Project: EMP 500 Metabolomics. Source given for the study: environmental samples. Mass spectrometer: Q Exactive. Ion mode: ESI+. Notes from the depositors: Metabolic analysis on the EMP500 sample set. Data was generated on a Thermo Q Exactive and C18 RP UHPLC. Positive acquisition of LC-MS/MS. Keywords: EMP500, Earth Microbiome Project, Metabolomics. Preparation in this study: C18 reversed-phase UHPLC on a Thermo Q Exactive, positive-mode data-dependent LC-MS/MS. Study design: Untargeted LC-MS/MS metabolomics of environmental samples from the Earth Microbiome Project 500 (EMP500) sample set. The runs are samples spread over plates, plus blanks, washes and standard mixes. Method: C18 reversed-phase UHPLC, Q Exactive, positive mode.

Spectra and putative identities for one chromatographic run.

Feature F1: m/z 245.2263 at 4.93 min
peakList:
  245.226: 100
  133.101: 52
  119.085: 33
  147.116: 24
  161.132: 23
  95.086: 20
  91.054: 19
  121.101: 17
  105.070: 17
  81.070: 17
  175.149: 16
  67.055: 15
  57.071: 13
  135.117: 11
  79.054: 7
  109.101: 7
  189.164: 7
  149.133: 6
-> Ion formula C18H29+; adduct and structure open. Confidence 1.00.

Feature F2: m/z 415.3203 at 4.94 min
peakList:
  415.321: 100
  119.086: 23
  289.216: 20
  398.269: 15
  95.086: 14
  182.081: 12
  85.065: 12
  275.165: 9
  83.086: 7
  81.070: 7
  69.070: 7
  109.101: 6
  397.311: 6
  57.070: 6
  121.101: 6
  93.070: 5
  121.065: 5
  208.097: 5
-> Ion formula C27H43O3+; adduct and structure open. Confidence 0.98.

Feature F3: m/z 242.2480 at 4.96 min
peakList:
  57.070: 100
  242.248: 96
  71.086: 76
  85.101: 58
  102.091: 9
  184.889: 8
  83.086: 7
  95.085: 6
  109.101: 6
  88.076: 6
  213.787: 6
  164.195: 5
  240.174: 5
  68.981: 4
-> Ion formula C15H32NO+; adduct and structure open. Confidence 1.00.

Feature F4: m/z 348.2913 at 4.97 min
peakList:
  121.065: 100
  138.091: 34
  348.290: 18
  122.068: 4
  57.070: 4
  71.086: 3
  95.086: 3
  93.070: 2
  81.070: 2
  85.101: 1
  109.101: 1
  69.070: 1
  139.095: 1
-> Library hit: CCCCCCCCCCCCCC(=O)NCCc1ccc(O)cc1; C22H37NO2; [M+H]+. Chain, branch and double-bond positions are not determined.

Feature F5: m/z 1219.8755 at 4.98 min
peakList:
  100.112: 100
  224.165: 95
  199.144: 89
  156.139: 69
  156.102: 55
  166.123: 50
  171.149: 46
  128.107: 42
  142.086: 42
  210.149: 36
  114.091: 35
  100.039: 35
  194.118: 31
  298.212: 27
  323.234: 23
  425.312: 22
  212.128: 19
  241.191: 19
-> Ion C62H115N12O12+, likely [M+NH4]+ of C62H111N11O12; structure open. Class: Peptidomimetics. Confidence 1.00.

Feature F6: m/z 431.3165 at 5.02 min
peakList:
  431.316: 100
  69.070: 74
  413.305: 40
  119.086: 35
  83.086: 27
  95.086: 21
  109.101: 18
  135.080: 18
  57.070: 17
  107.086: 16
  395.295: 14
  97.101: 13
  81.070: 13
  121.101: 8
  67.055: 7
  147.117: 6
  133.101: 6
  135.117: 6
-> Ion formula C27H43O4+; adduct and structure open. Confidence 1.00.

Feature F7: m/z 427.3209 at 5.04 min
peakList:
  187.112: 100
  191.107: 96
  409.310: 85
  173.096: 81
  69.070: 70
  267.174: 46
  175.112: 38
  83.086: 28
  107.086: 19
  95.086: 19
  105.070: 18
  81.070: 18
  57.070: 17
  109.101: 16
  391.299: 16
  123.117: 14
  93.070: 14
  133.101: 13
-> Ion formula C28H43O3+; adduct and structure open. Confidence 1.00.

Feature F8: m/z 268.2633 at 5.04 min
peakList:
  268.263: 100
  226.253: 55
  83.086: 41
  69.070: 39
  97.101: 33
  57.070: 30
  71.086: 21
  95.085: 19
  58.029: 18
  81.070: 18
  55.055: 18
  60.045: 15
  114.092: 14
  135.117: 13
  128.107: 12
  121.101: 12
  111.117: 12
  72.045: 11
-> Ion formula C17H34NO+; adduct and structure open. Confidence 1.00.
Chance of each structure for C17H33NO [M+H]+: N-[(E)-pentadec-2-enyl]acetamide, CCCCCCCCCCCCC=CCNC(C)=O (12%) | not listed (88%)

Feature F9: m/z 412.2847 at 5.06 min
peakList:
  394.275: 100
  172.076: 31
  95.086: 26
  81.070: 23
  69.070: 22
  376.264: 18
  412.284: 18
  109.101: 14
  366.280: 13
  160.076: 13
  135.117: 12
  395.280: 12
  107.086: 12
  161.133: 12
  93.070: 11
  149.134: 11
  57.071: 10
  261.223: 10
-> Best ion formula, uncertain: C26H38NO3+. Confidence 0.87.

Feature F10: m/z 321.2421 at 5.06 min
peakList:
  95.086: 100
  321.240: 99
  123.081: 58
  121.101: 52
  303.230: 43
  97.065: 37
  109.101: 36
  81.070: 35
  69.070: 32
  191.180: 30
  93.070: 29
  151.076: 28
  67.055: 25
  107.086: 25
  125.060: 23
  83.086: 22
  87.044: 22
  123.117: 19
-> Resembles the [M+H-H2O]+ spectrum of FA 20:3;O (m/z 305.2475); the precursor differs by +O. That gives C20H33O3+. The scaffold is a hypothesis.

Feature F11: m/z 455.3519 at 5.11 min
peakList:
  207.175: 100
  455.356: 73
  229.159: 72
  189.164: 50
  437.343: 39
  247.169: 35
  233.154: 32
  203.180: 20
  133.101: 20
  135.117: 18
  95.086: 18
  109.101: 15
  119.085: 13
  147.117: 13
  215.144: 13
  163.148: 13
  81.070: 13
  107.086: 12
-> [M+H]+ of C30H46O3. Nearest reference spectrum 3-Hydroxy-11-ursen-28,13-olide, CC1CCC23CCC4(C)C5(C)CCC6C(C)(C)C(O)CCC6(C)C5C=CC4(OC2=O)C3C1C; the fit is partial, so an isomer is as likely.

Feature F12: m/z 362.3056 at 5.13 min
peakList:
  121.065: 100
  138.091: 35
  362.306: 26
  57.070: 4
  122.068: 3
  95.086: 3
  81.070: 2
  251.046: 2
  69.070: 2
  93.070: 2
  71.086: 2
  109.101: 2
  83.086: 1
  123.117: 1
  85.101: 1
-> Ion formula C23H40NO2+; adduct and structure open. Class: Phenols. Confidence 1.00.

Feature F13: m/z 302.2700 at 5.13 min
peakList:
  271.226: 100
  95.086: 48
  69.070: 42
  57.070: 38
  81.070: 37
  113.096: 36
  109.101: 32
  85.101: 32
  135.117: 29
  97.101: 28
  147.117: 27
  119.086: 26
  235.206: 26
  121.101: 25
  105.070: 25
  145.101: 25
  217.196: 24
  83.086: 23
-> Ion C17H36NO3+, likely [M+NH4]+ of C17H32O3; structure open. Confidence 0.93.

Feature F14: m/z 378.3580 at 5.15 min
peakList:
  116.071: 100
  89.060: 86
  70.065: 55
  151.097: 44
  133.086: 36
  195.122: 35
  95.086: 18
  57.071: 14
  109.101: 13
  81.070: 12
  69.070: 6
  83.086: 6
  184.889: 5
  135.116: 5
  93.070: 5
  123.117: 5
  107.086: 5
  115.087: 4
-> Ion formula C21H48NO4+; adduct and structure open. Class: Organooxygen compounds. Confidence 0.95.

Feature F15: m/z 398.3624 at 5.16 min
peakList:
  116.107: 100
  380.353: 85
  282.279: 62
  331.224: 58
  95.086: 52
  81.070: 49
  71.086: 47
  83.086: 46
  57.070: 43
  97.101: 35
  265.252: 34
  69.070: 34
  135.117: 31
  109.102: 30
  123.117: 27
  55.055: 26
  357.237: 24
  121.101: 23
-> Ion C24H48NO3+, likely [M+H]+ of C24H47NO3; structure open. Confidence 0.90.

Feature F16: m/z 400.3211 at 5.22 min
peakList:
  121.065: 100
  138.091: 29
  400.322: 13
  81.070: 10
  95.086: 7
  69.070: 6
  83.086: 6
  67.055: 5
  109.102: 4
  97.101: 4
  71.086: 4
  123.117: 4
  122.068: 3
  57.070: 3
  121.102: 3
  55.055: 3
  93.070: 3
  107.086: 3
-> Lipid FA 18:2 amide of tyramine (C26H41NO2, [M+H]+), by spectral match. Ambiguous: *NCc1cccc(OC)c1 with * = one 18:2 acyl chain fits too.

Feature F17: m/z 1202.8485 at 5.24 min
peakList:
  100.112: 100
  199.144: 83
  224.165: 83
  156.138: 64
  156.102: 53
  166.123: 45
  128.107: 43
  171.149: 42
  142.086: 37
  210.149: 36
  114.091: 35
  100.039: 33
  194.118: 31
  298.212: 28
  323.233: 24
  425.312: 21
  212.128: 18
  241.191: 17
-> Ion formula C62H112N11O12+; adduct and structure open. Confidence 1.00.

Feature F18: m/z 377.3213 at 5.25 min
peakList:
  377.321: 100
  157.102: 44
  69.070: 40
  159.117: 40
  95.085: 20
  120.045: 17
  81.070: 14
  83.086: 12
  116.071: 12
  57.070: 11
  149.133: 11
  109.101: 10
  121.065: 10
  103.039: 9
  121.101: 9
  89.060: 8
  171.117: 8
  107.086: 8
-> Ion formula C28H41+; adduct and structure open. Confidence 0.99.
Chance of each structure for C28H44O2 [M+H-2H2O]+: CC1=C(C=CC2=CCCC3(C)C2CCC3C(C)C=CC(C)C(C)C)CC(O)CC1O (6%) | CC(C)C(C)C=CC(C)C1CCC2C3=C(CCC21C)C1(C)CCC(O)CC1(O)C=C3 (in silico) (5%) | not listed (89%)

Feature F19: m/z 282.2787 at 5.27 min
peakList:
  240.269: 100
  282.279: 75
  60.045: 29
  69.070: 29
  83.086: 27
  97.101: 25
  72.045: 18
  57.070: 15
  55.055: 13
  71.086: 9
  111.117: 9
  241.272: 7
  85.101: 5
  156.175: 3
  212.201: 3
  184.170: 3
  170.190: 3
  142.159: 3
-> Level 3: related to the [M+H-H2O]+ ion of N-(10-hydroxy-10-methylundecyl)acetamide, CC(=O)NCCCCCCCCCC(C)(C)O, with +C4H8 (+56.0626 Da). Ion formula C18H36NO+.

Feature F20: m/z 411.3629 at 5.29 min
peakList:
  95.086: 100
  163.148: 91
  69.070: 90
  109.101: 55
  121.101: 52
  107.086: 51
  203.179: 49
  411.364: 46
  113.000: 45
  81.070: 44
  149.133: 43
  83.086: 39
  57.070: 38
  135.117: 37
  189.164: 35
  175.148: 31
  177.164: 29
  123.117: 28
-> Ion formula C29H47O+; adduct and structure open. Confidence 1.00.

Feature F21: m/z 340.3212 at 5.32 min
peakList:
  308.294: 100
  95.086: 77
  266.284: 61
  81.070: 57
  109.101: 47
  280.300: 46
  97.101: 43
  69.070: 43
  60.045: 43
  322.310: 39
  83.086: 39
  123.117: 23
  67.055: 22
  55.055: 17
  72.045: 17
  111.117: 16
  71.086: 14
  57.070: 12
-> Ion formula C21H42NO2+; adduct and structure open. Confidence 1.00.

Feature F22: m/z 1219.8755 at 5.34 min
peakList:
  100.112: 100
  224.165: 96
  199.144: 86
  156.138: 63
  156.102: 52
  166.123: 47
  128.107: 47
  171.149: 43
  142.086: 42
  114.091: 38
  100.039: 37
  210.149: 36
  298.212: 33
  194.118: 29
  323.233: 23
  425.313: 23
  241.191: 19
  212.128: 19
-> Ion C62H115N12O12+, likely [M+NH4]+ of C62H111N11O12; structure open. Class: Peptidomimetics. Confidence 1.00.

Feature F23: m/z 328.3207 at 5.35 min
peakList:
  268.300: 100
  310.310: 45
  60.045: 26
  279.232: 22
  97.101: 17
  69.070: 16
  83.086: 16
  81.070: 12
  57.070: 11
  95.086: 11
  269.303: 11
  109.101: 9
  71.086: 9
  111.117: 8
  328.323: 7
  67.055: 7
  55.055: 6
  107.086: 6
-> Ion C20H42NO2+, likely [M+H]+ of C20H41NO2; structure open. Confidence 0.95.
Chance of each structure for C20H41NO2 [M+H]+: N-[(2S,3R)-3-hydroxyoctadecan-2-yl]acetamide, CCCCCCCCCCCCCCCC(O)C(C)NC(C)=O (49%) | not listed (51%)

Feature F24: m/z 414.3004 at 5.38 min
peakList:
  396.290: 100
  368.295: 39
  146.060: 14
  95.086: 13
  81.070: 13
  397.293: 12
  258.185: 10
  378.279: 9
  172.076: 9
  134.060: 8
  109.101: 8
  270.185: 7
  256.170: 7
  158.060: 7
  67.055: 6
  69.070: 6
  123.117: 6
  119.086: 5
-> Ion formula C26H40NO3+; adduct and structure open. Confidence 0.99.

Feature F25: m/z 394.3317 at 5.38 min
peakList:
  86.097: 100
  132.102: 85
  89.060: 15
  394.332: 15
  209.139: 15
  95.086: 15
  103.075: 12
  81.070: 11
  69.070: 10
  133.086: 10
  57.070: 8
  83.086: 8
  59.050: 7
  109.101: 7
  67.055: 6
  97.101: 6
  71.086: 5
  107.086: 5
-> C24H43NO3, [M+H]+: FA 18:2 amide of leucine or an isomer (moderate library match).

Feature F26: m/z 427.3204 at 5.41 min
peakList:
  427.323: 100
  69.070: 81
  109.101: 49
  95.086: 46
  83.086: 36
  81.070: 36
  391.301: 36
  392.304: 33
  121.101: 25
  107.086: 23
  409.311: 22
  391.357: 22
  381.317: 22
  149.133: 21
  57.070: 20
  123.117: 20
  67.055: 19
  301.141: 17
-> C28H43O3+ fits the precursor and fragments; [M+H]+ of C28H42O3. Structure not assigned.

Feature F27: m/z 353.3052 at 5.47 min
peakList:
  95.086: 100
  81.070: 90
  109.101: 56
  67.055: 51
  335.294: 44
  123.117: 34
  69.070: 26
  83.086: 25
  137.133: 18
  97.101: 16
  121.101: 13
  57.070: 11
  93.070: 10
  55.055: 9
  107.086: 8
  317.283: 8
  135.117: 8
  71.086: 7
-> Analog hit: 8-hydroxy-8-(3-octyloxiran-2-yl)octanoic acid | CCCCCCCCC1OC1C(O)CCCCCCC(=O)O | [M+H-H2O]+ | delta +56.0626 | +C4H8. That gives C22H41O3+. Suggests C4H8 more (longer chain). The link is tentative.

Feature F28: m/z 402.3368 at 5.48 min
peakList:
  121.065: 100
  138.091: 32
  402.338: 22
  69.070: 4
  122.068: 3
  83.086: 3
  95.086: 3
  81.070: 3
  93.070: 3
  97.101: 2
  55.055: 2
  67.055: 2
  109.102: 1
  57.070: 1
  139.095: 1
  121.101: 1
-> Ion C26H44NO2+, likely [M+H]+ of C26H43NO2; structure open. Class: Phenols. Confidence 0.94.

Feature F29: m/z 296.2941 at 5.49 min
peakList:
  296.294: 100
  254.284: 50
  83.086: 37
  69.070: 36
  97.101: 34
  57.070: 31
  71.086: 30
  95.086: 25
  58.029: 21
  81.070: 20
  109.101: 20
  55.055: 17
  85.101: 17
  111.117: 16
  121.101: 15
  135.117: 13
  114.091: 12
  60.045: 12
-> Ion formula C19H38NO+; adduct and structure open. Confidence 0.99.
